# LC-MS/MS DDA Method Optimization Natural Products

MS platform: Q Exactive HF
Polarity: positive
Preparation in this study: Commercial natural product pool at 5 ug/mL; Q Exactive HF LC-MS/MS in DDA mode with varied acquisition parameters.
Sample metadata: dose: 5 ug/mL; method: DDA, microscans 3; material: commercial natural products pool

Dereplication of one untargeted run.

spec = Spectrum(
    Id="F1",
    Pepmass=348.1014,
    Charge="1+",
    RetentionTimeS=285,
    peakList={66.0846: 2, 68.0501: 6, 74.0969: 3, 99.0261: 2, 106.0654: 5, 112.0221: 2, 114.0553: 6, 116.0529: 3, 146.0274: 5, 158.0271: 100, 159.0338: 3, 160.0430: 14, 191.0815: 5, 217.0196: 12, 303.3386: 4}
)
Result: Likely formula C16H17N3O4S ([M+H]+, ion C16H18N3O4S+). Likely class: Lactams. (p = 0.99).
Annotated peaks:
217.0196 C11H7NO2S+•
191.0815 C10H11N2O2+
160.0430 C6H10NO2S+
158.0271 C6H8NO2S+
146.0274 C5H8NO2S+
114.0553 C5H8NO2+
106.0654 C7H8N+
68.0501 C4H6N+

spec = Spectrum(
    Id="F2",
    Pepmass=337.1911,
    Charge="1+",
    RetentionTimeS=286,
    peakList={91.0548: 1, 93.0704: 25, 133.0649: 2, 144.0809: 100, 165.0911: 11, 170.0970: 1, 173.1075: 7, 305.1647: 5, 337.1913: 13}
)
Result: Neutral formula C21H24N2O2 ([M+H]+); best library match Catharanthine, SMILES CCC1=CC2CN3CCc4c([nH]c5ccccc45)C(C(=O)OC)(C2)C13. (Ibogan-type alkaloids).
Annotated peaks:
337.1913 C21H25N2O2+ (precursor)
305.1647 C20H21N2O+ loss of CH4O
173.1075 C11H13N2+
165.0911 C10H13O2+
144.0809 C10H10N+
133.0649 C9H9O+
93.0704 C7H9+
91.0548 C7H7+

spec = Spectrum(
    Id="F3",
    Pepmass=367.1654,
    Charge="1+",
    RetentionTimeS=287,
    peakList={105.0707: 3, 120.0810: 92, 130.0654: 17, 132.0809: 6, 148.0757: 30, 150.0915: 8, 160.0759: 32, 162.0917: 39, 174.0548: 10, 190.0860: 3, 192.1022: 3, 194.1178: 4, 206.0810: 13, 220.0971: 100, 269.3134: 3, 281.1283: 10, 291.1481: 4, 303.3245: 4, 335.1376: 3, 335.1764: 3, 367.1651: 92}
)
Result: The ion is C21H23N2O4+. (p = 0.99).
Annotated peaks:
367.1651 C21H23N2O4+ (precursor)
281.1283 C17H17N2O2+ loss of C4H6O2
220.0971 C12H14NO3+
206.0810 C11H12NO3+
174.0548 C10H8NO2+
162.0917 C10H12NO+
160.0759 C10H10NO+
150.0915 C9H12NO+
148.0757 C9H10NO+
132.0809 C9H10N+
130.0654 C9H8N+
120.0810 C8H10N+

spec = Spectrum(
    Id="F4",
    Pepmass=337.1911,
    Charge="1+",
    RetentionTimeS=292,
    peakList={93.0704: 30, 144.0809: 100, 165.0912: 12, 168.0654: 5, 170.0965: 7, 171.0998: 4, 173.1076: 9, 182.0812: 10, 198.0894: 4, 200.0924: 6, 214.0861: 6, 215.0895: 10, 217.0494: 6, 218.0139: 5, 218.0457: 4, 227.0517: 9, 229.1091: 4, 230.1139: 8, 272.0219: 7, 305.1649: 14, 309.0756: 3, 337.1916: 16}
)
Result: The ion is C21H25N2O2+. (p = 1.00).
Annotated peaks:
337.1916 C21H25N2O2+ (precursor)
305.1649 C20H21N2O+ loss of CH4O
214.0861 C13H12NO2+
173.1076 C11H13N2+
170.0965 C12H12N+
165.0912 C10H13O2+
144.0809 C10H10N+
93.0704 C7H9+

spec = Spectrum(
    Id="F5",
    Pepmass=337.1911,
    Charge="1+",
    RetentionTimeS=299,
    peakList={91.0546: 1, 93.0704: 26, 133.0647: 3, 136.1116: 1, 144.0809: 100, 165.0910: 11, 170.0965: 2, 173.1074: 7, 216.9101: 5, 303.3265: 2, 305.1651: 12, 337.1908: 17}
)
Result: [M+H]+, C21H24N2O2, CCC1=CC2CN3CCc4c([nH]c5ccccc45)C(C(=O)OC)(C2)C13, Catharanthine [level 2]. (Ibogan-type alkaloids).
Annotated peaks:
337.1908 C21H25N2O2+ (precursor)
305.1651 C20H21N2O+ loss of CH4O
173.1074 C11H13N2+
165.0910 C10H13O2+
144.0809 C10H10N+
133.0647 C9H9O+
93.0704 C7H9+
91.0546 C7H7+
